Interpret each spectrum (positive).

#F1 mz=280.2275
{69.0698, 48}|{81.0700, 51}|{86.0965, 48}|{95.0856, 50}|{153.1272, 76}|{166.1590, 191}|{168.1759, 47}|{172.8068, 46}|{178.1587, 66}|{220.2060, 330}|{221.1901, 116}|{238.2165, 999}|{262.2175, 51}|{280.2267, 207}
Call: Ion formula C17H30NO2+; adduct and structure open. tR 411 s.
Fragment ions: 69.0698 C5H9+; 81.0700 C6H9+ loss of C11H21NO2; 86.0965 C5H12N+ loss of C12H18O2; 95.0856 C7H11+ loss of C10H19NO2; 153.1272 C10H17O+ loss of C7H13NO; 166.1590 C11H20N+ loss of C6H10O2; 178.1587 C12H20N+ loss of C5H10O2; 220.2060 C15H26N+ loss of C2H4O2; 221.1901 C15H25O+ loss of C2H5NO; 238.2165 C15H28NO+ loss of C2H2O; 262.2175 C17H28NO+ loss of H2O; 280.2267 C17H30NO2+ precursor

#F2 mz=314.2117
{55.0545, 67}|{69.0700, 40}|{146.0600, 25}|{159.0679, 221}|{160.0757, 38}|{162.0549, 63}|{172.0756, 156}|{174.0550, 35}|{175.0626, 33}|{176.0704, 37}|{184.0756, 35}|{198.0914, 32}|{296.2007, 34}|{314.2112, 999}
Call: Level 3: related to the [M+H]+ ion of a known compound, CCCCCC=CCc1c(C)c(O)c2ccccc2[n+]1[O-], with +C2H4 (+28.0313 Da). Formula C20H27NO2, [M+H]+. The scaffold is a hypothesis. tR 418 s.
Fragment ions: 146.0600 C9H8NO+ loss of C11H20O; 159.0679 C10H9NO+•; 160.0757 C10H10NO+ loss of C10H18O; 162.0549 C9H8NO2+ loss of C11H20; 172.0756 C11H10NO+ loss of C9H18O; 174.0550 C10H8NO2+ loss of C10H20; 175.0626 C10H9NO2+•; 176.0704 C10H10NO2+ loss of C10H18; 184.0756 C12H10NO+ loss of C8H18O; 198.0914 C13H12NO+ loss of C7H16O; 296.2007 C20H26NO+ loss of H2O; 314.2112 C20H28NO2+ precursor

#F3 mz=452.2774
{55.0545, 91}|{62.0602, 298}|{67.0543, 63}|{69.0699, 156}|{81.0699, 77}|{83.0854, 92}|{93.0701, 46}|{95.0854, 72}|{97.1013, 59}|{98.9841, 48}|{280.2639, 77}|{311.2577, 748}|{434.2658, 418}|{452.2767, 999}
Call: Fragments are those of a lysophosphatidylethanolamine. Mass fits LPE 16:1, C21H42NO7P, as [M+H]+. tR 429 s.
Fragment ions: 55.0545 C4H7+; 62.0602 C2H8NO+; 67.0543 C5H7+; 69.0699 C5H9+; 81.0699 C6H9+; 83.0854 C6H11+; 93.0701 C7H9+; 95.0854 C7H11+; 97.1013 C7H13+; 98.9841 H4O4P+; 280.2639 C18H34NO+ loss of C3H9O6P; 311.2577 C19H35O3+ loss of C2H8NO4P; 434.2658 C21H41NO6P+ loss of H2O; 452.2767 C21H43NO7P+ precursor

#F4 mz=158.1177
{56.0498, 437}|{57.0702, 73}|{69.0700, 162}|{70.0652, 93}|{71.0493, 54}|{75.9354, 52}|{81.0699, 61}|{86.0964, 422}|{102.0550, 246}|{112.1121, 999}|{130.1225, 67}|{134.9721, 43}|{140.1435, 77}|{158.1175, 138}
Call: Ion C8H16NO2+, likely [M+H]+ of C8H15NO2; structure open. Likely class: Carboxylic acids and derivatives. tR 430 s.
Fragment ions: 56.0498 C3H6N+ loss of C5H10O2; 57.0702 C4H9+ loss of C4H7NO2; 69.0700 C5H9+ loss of C3H7NO2; 70.0652 C4H8N+ loss of C4H8O2; 71.0493 C4H7O+ loss of C4H9NO; 81.0699 C6H9+ loss of C2H7NO2; 86.0964 C5H12N+ loss of C3H4O2; 102.0550 C4H8NO2+ loss of C4H8; 112.1121 C7H14N+ loss of CH2O2; 130.1225 C7H16NO+ loss of CO; 158.1175 C8H16NO2+ precursor

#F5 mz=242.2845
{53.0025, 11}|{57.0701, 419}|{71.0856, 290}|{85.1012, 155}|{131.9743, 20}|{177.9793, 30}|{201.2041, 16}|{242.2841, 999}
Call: Ion formula C16H36N+; adduct and structure open. Likely class: Organonitrogen compounds. tR 432 s.
Fragment ions: 57.0701 C4H9+ loss of C12H27N; 71.0856 C5H11+ loss of C11H25N; 85.1012 C6H13+ loss of C10H23N; 242.2841 C16H36N+ precursor

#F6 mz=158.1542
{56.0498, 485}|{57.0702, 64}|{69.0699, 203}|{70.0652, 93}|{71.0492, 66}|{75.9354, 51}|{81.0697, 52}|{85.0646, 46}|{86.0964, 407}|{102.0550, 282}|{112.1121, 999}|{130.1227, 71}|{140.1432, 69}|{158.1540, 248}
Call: Ion C9H20NO+, likely [M+H]+ of C9H19NO; structure open. tR 439 s.
Fragment ions: 56.0498 C3H6N+ loss of C6H14O; 57.0702 C4H9+ loss of C5H11NO; 69.0699 C5H9+ loss of C4H11NO; 70.0652 C4H8N+ loss of C5H12O; 71.0492 C4H7O+ loss of C5H13N; 81.0697 C6H9+ loss of C3H11NO; 85.0646 C5H9O+ loss of C4H11N; 86.0964 C5H12N+ loss of C4H8O; 112.1121 C7H14N+ loss of C2H6O; 130.1227 C7H16NO+ loss of C2H4; 140.1432 C9H18N+ loss of H2O; 158.1540 C9H20NO+ precursor

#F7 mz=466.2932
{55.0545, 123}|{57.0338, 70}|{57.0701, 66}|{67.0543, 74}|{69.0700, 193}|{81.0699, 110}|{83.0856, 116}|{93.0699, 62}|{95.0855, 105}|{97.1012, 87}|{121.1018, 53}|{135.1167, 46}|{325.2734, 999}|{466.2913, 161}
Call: [M+H]+ of LPE 17:1, C22H44NO7P (rule-based lipid annotation). tR 442 s.
Fragment ions: 55.0545 C4H7+; 57.0338 C3H5O+; 57.0701 C4H9+; 67.0543 C5H7+; 69.0700 C5H9+; 81.0699 C6H9+; 83.0856 C6H11+; 93.0699 C7H9+; 95.0855 C7H11+; 97.1012 C7H13+; 121.1018 C9H13+; 135.1167 C10H15+; 325.2734 C20H37O3+ loss of C2H8NO4P; 466.2913 C22H45NO7P+ precursor

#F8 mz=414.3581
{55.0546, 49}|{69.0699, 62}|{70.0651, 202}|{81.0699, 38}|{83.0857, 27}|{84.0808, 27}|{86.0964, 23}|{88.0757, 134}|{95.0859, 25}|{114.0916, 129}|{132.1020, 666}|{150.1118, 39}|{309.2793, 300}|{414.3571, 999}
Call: Ion formula C24H48NO4+; adduct and structure open. Likely class: Fatty Acyls. tR 445 s.
Fragment ions: 55.0546 C4H7+; 69.0699 C5H9+; 70.0651 C4H8N+; 81.0699 C6H9+; 83.0857 C6H11+; 84.0808 C5H10N+; 88.0757 C4H10NO+; 114.0916 C6H12NO+; 132.1020 C6H14NO2+; 150.1118 C6H16NO3+; 309.2793 C20H37O2+ loss of C4H11NO2; 414.3571 C24H48NO4+ precursor

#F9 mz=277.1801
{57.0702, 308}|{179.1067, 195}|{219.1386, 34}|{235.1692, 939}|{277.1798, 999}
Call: Ion formula C17H25O3+; adduct and structure open. tR 451 s.
Fragment ions: 57.0702 C4H9+; 179.1067 C11H15O2+ loss of C6H10O; 235.1692 C15H23O2+ loss of C2H2O; 277.1798 C17H25O3+ precursor

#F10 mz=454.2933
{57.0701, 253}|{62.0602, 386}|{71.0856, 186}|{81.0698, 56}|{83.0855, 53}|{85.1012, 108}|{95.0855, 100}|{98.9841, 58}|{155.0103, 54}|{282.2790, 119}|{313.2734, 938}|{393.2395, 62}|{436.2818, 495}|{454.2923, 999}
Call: LPE 16:0, C21H44NO7P, [M+H]+; lysophosphatidylethanolamine by its class-specific fragments. The spectrum gives chain length, not branching or attachment site. tR 455 s.
Fragment ions: 57.0701 C4H9+; 62.0602 C2H8NO+; 71.0856 C5H11+; 81.0698 C6H9+; 83.0855 C6H11+; 85.1012 C6H13+; 95.0855 C7H11+; 98.9841 H4O4P+; 155.0103 C3H8O5P+; 282.2790 C18H36NO+ loss of C3H9O6P; 313.2734 C19H37O3+ loss of C2H8NO4P; 393.2395 C19H38O6P+ loss of C2H7NO; 436.2818 C21H43NO6P+ loss of H2O; 454.2923 C21H45NO7P+ precursor

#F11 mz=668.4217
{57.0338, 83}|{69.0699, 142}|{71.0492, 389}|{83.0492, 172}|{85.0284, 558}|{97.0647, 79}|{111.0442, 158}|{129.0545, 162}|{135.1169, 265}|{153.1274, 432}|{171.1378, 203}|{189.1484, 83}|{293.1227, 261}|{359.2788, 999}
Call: Ion C32H62NO13+, likely [M+NH4]+ of C32H58O13; structure open. tR 457 s.
Fragment ions: 57.0338 C3H5O+; 69.0699 C5H9+; 71.0492 C4H7O+; 83.0492 C5H7O+; 85.0284 C4H5O2+; 97.0647 C6H9O+; 111.0442 C6H7O2+; 129.0545 C6H9O3+; 135.1169 C10H15+; 153.1274 C10H17O+; 171.1378 C10H19O2+; 189.1484 C10H21O3+; 293.1227 C12H21O8+; 359.2788 C20H39O5+
Structure candidates for C32H58O13 [M+NH4]+, most likely first: Rha-Rha-C10-C10, CCCCCCCC(CC(=O)O)OC(=O)CC(CCCCCCC)OC1OC(C)C(O)C(O)C1OC1OC(C)C(O)C(O)C1O (0.33); CCCCCCCC(CC(=O)O)OC(=O)CC(CCCCCCC)OC1OC(C)C(O)C(OC2OC(C)C(O)C(O)C2O)C1O (0.06); none of these (0.61)

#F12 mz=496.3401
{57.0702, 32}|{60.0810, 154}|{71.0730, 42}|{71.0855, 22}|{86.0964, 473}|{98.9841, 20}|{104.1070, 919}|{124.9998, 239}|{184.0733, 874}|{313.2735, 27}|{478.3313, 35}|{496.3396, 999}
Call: Lipid: LPC 16:0 (C24H50NO7P, [M+H]+). tR 457 s.
Fragment ions: 60.0810 C3H10N+; 86.0964 C5H12N+; 104.1070 C5H14NO+; 124.9998 C2H6O4P+; 184.0733 C5H15NO4P+; 496.3396 C24H51NO7P+ precursor

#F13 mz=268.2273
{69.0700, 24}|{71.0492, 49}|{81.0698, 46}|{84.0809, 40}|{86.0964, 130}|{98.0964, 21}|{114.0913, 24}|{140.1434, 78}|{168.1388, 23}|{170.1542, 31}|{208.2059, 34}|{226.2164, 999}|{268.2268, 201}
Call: Ion formula C16H30NO2+; adduct and structure open. tR 458 s.
Fragment ions: 71.0492 C4H7O+ loss of C12H23NO; 81.0698 C6H9+ loss of C10H21NO2; 84.0809 C5H10N+ loss of C11H20O2; 86.0964 C5H12N+ loss of C11H18O2; 140.1434 C9H18N+ loss of C7H12O2; 226.2164 C14H28NO+ loss of C2H2O; 268.2268 C16H30NO2+ precursor

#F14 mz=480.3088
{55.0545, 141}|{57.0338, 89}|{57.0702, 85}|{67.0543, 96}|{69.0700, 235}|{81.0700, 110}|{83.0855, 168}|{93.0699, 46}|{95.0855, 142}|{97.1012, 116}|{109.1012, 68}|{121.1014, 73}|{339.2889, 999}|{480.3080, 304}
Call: Level 3: LPE 18:1 | C23H46NO7P | [M+H]+. The chain is known only by its carbons and double bonds. tR 458 s.
Fragment ions: 55.0545 C4H7+; 57.0338 C3H5O+; 57.0702 C4H9+; 67.0543 C5H7+; 69.0700 C5H9+; 81.0700 C6H9+; 83.0855 C6H11+; 93.0699 C7H9+; 95.0855 C7H11+; 97.1012 C7H13+; 109.1012 C8H13+; 121.1014 C9H13+; 339.2889 C21H39O3+ loss of C2H8NO4P; 480.3080 C23H47NO7P+ precursor

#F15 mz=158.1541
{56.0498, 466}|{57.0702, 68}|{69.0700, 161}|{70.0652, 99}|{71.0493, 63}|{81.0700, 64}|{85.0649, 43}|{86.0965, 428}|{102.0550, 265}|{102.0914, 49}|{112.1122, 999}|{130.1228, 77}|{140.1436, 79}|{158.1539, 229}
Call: Ion C9H20NO+, likely [M+H]+ of C9H19NO; structure open. tR 459 s.
Fragment ions: 56.0498 C3H6N+ loss of C6H14O; 57.0702 C4H9+ loss of C5H11NO; 69.0700 C5H9+ loss of C4H11NO; 70.0652 C4H8N+ loss of C5H12O; 71.0493 C4H7O+ loss of C5H13N; 81.0700 C6H9+ loss of C3H11NO; 85.0649 C5H9O+ loss of C4H11N; 86.0965 C5H12N+ loss of C4H8O; 102.0914 C5H12NO+ loss of C4H8; 112.1122 C7H14N+ loss of C2H6O; 130.1228 C7H16NO+ loss of C2H4; 140.1436 C9H18N+ loss of H2O; 158.1539 C9H20NO+ precursor

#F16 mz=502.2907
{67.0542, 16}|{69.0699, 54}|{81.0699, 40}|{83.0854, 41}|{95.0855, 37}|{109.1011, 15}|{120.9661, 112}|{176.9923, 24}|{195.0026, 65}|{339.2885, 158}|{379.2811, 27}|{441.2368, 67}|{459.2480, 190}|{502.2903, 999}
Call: Ion C23H46NNaO7P+, likely [M+Na]+ of C23H46NO7P; structure open. Likely class: Glycerophospholipids. tR 463 s.
Fragment ions: 67.0542 C5H7+; 69.0699 C5H9+; 81.0699 C6H9+; 83.0854 C6H11+; 95.0855 C7H11+; 109.1011 C8H13+; 176.9923 C3H7NaO5P+; 195.0026 C3H9NaO6P+; 339.2885 C21H39O3+ loss of C2H7NNaO4P; 379.2811 C21H40NaO4+ loss of C2H6NO3P; 441.2368 C21H39NaO6P+ loss of C2H7NO; 459.2480 C21H41NaO7P+ loss of C2H5N; 502.2903 C23H46NNaO7P+ precursor

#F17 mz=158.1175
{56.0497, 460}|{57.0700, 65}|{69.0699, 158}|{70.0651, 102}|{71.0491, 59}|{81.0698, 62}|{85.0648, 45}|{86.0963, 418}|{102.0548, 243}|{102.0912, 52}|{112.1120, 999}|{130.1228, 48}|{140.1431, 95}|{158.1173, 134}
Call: Ion C8H16NO2+, likely [M+H]+ of C8H15NO2; structure open. Likely class: Carboxylic acids and derivatives. tR 466 s.
Fragment ions: 56.0497 C3H6N+ loss of C5H10O2; 57.0700 C4H9+ loss of C4H7NO2; 69.0699 C5H9+ loss of C3H7NO2; 70.0651 C4H8N+ loss of C4H8O2; 71.0491 C4H7O+ loss of C4H9NO; 81.0698 C6H9+ loss of C2H7NO2; 85.0648 C5H9O+ loss of C3H7NO; 86.0963 C5H12N+ loss of C3H4O2; 102.0548 C4H8NO2+ loss of C4H8; 102.0912 C5H12NO+ loss of C3H4O; 112.1120 C7H14N+ loss of CH2O2; 130.1228 C7H16NO+ loss of CO; 158.1173 C8H16NO2+ precursor

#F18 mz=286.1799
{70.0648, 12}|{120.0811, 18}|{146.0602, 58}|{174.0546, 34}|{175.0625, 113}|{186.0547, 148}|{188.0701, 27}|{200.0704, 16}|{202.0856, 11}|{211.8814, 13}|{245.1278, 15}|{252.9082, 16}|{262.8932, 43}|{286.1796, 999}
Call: Ion C18H24NO2+, likely [M+H]+ of C18H23NO2; structure open. Likely class: Quinolines and derivatives. tR 466 s.
Fragment ions: 70.0648 C4H8N+; 120.0811 C8H10N+ loss of C10H14O2; 146.0602 C9H8NO+ loss of C9H16O; 174.0546 C10H8NO2+ loss of C8H16; 175.0625 C10H9NO2+•; 186.0547 C11H8NO2+ loss of C7H16; 188.0701 C11H10NO2+ loss of C7H14; 200.0704 C12H10NO2+ loss of C6H14; 202.0856 C12H12NO2+ loss of C6H12; 286.1796 C18H24NO2+ precursor
Structure candidates for C18H23NO2 [M+H]+, most likely first: 1-hydroxy-2-(non-1-en-1-yl)quinolin-4-one, CCCCCCCC=Cc1cc(=O)c2ccccc2n1O (0.21); CCCCCCCC=Cc1[nH]c2ccccc2c(=O)c1O (in silico) (0.16); none of these (0.63)

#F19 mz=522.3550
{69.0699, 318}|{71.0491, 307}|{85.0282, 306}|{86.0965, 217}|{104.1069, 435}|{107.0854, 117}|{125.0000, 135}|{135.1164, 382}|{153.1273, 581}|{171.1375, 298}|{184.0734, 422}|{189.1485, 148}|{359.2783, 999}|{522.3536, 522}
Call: LPC 18:1, C26H52NO7P, [M+H]+; lysophosphatidylcholine by its class-specific fragments. Double-bond position and branching are not determined. tR 471 s.
Fragment ions: 69.0699 C5H9+; 71.0491 C4H7O+; 85.0282 C4H5O2+; 86.0965 C5H12N+; 104.1069 C5H14NO+; 107.0854 C8H11+; 125.0000 C2H6O4P+; 135.1164 C10H15+; 153.1273 C10H17O+; 171.1375 C10H19O2+; 184.0734 C5H15NO4P+; 189.1485 C10H21O3+; 522.3536 C26H53NO7P+ precursor

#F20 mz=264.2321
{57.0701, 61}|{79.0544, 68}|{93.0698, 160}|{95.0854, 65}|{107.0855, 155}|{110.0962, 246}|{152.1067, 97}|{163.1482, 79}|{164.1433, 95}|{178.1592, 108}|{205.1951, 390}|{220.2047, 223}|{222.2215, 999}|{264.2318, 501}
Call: Ion formula C17H30NO+; adduct and structure open. tR 478 s.
Fragment ions: 57.0701 C4H9+; 79.0544 C6H7+ loss of C11H23NO; 93.0698 C7H9+ loss of C10H21NO; 95.0854 C7H11+ loss of C10H19NO; 107.0855 C8H11+ loss of C9H19NO; 110.0962 C7H12N+ loss of C10H18O; 152.1067 C9H14NO+ loss of C8H16; 163.1482 C12H19+ loss of C5H11NO; 164.1433 C11H18N+ loss of C6H12O; 178.1592 C12H20N+ loss of C5H10O; 205.1951 C15H25+ loss of C2H5NO; 222.2215 C15H28N+ loss of C2H2O; 264.2318 C17H30NO+ precursor

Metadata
Organism: Pseudomonas aeruginosa
Instrument: Q Exactive
Run details: medium: Lysogeny Broth (LB); health: cystic fibrosis clinical isolate; extract: methanol; material: culture; strain: isolate VVP10
Study: P aeruginosa specialized metabolome
